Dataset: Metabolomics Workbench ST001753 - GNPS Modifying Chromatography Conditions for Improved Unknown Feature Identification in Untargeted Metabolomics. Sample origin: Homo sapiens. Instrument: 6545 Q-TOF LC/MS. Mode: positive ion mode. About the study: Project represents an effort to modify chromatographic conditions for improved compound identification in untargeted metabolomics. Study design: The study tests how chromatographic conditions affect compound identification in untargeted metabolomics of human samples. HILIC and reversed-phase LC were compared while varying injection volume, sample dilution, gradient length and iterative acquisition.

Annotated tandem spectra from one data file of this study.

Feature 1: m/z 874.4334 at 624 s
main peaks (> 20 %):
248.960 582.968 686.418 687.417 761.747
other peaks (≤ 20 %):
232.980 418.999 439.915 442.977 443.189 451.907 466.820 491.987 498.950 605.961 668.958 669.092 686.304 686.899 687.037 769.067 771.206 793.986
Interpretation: Unknown.

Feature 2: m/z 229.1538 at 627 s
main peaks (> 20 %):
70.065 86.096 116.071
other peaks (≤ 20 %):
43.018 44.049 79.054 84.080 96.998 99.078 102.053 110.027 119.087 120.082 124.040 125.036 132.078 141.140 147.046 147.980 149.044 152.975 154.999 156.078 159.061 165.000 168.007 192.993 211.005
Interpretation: Likely formula C11H20N2O3 ([M+H]+, ion C11H21N2O3+). Class: Carboxylic acids and derivatives.
Fragment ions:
- 43.018: C2H3O+
- 44.049: C2H6N+
- 70.065: C4H8N+
- 79.054: C6H7+
- 84.080: C5H10N+
- 86.096: C5H12N+
- 116.071: C5H10NO2+
- 119.087: C9H11+
- 124.040: C6H6NO2+
Possible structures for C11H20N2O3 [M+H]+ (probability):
- H-Ile-Pro-OH, CCC(C)C(N)C(=O)N1CCCC1C(=O)O, p=0.08
- Leucylproline, CC(C)CC(N)C(=O)N1CCCC1C(=O)O, p=0.06
- other, p=0.86

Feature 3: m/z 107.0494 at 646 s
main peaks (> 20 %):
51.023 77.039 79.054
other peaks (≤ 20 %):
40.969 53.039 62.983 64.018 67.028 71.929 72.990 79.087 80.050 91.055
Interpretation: Composition C7H7O+; not identified further.
Fragment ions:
- 51.023: C4H3+
- 53.039: C4H5+
- 77.039: C6H5+
- 79.054: C6H7+
